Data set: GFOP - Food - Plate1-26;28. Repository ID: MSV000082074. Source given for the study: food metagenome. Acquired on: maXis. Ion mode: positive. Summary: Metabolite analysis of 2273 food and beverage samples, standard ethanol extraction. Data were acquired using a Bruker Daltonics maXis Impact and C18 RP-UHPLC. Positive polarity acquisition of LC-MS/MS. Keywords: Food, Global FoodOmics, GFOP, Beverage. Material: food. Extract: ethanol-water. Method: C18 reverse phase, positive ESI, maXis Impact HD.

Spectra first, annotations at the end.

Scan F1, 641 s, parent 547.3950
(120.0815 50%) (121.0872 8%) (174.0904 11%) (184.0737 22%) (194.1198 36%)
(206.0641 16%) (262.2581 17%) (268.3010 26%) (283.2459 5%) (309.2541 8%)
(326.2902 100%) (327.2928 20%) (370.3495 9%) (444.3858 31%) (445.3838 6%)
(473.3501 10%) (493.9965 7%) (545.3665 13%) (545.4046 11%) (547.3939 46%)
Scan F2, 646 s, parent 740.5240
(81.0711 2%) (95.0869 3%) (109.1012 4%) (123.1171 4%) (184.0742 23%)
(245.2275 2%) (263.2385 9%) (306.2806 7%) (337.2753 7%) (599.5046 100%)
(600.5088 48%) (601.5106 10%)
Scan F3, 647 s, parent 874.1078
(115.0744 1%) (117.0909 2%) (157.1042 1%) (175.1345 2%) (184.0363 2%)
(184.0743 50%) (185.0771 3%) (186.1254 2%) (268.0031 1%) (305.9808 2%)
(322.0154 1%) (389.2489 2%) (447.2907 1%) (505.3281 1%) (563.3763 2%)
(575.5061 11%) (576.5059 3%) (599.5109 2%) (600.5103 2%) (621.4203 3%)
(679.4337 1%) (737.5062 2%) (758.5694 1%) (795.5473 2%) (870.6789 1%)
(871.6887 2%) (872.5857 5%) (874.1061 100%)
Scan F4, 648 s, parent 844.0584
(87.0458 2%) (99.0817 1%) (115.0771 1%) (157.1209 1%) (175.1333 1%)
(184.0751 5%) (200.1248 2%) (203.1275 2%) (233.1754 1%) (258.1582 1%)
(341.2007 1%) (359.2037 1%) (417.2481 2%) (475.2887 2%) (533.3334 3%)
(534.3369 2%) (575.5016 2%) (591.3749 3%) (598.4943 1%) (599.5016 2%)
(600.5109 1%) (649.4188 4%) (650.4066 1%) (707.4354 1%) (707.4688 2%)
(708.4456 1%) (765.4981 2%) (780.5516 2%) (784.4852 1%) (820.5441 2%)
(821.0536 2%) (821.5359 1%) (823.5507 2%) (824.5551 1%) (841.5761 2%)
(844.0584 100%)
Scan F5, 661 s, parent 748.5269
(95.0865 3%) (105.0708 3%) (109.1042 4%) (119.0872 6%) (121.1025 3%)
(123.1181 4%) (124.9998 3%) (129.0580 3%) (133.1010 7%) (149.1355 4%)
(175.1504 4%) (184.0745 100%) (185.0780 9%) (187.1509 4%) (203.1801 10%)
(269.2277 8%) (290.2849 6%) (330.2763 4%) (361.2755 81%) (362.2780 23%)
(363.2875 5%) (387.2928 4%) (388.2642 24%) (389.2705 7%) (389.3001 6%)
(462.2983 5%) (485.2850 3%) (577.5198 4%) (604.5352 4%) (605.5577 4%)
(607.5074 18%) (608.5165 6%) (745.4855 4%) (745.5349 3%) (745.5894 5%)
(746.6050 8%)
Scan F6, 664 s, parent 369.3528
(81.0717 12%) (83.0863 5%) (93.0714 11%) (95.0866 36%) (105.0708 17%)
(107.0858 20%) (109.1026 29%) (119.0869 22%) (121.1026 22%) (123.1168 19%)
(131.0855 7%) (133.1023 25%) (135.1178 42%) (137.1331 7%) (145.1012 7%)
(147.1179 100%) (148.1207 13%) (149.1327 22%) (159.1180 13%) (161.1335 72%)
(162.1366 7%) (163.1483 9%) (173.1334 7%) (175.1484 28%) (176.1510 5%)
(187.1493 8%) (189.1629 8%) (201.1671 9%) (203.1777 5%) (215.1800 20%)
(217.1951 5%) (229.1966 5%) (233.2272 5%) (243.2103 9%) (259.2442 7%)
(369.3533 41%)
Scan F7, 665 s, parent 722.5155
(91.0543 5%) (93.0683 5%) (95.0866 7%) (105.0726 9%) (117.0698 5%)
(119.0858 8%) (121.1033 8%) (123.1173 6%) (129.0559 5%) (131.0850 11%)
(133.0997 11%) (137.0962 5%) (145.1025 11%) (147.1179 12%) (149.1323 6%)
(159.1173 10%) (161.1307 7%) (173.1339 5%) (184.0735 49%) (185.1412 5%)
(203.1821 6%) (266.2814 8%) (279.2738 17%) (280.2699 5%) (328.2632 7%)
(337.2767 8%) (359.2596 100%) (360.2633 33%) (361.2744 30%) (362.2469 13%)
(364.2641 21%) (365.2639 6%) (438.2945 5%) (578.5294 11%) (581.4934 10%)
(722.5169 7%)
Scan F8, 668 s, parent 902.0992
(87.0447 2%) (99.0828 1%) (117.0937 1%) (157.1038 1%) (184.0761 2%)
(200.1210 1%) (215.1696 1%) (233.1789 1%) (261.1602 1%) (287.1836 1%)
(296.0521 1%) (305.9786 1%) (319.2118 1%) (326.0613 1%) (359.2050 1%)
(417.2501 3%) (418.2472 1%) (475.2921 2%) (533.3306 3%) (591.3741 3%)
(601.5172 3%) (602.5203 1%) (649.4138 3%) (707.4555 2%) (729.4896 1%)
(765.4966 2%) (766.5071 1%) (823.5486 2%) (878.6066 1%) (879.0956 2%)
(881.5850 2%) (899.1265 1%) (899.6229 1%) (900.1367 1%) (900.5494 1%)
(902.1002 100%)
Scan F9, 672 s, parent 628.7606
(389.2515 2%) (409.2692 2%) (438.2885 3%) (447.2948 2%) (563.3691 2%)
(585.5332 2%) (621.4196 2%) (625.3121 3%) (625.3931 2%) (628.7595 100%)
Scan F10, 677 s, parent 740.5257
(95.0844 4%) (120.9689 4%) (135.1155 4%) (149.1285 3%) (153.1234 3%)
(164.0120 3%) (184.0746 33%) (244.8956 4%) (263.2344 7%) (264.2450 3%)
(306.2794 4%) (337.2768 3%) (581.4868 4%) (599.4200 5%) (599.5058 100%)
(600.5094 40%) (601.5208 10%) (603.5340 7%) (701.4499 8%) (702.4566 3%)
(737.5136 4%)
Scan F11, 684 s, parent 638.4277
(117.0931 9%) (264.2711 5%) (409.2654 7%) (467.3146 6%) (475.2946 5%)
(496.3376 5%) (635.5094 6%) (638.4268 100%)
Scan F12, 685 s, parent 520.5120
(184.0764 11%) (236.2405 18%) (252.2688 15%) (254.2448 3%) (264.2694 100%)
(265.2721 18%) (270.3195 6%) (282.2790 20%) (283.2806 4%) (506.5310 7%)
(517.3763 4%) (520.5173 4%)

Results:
F1 (547.3950): Unknown.
F2 (740.5240): Composition C41H75NO8P+; not identified further. Class: Glycerophospholipids.
Peak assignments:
  184.0742 C5H15NO4P+
  263.2385 C18H31O+
  306.2806 C20H36NO+
  337.2753 C21H37O3+
  599.5046 C39H67O4+
F3 (874.1078): Unknown.
F4 (844.0584): Unknown.
F5 (748.5269): Composition C43H75NO7P+; not identified further. Class: Glycerophospholipids.
Peak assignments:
  133.1010 C10H13+
  184.0745 C5H15NO4P+
  203.1801 C15H23+
  269.2277 C20H29+
  290.2849 C20H36N+
  361.2755 C23H37O3+
  462.2983 C23H45NO6P+
  577.5198 C37H69O4+
  608.5165 C37H71NO3P+
F6 (369.3528): Composition C27H45+; not identified further. Class: Steroids and steroid derivatives.
Peak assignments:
  83.0863 C6H11+
  95.0866 C7H11+
  105.0708 C8H9+
  107.0858 C8H11+
  123.1168 C9H15+
  131.0855 C10H11+
  133.1023 C10H13+
  135.1178 C10H15+
  137.1331 C10H17+
  145.1012 C11H13+
  147.1179 C11H15+
  149.1327 C11H17+
  159.1180 C12H15+
  161.1335 C12H17+
  163.1483 C12H19+
  173.1334 C13H17+
  175.1484 C13H19+
  187.1493 C14H19+
  215.1800 C16H23+
  217.1951 C16H25+
  229.1966 C17H25+
  233.2272 C17H29+
  243.2103 C18H27+
  259.2442 C19H31+
  369.3533 C27H45+ (precursor)
F7 (722.5155): Composition C41H73NO7P+; not identified further. Class: Glycerophospholipids.
Peak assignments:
  91.0543 C7H7+
  95.0866 C7H11+
  117.0698 C9H9+
  119.0858 C9H11+
  123.1173 C9H15+
  129.0559 C6H9O3+
  131.0850 C10H11+
  137.0962 C9H13O+
  145.1025 C11H13+
  147.1179 C11H15+
  149.1323 C11H17+
  159.1173 C12H15+
  173.1339 C13H17+
  184.0735 C5H15NO4P+
  328.2632 C22H34NO+
  359.2596 C23H35O3+
  361.2744 C23H37O3+
  578.5294 C40H68NO+
  581.4934 C39H65O3+
  722.5169 C41H73NO7P+ (precursor)
F8 (902.0992): Not annotated.
F9 (628.7606): No confident match or formula.
F10 (740.5257): Composition C41H75NO8P+; not identified further. Class: Glycerophospholipids.
Peak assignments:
  184.0746 C5H15NO4P+
  306.2794 C20H36NO+
  599.5058 C39H67O4+
  601.5208 C39H69O4+
  603.5340 C39H71O4+
F11 (638.4277): Unknown.
F12 (520.5120): Fragments are those of a ceramide. Mass fits Cer 18:1;O2/16:0, C34H67NO3, as [M+H-H2O]+. Double-bond positions are not determined.
Peak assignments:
  252.2688 C17H34N+
  264.2694 C18H34N+
  282.2790 C18H36NO+
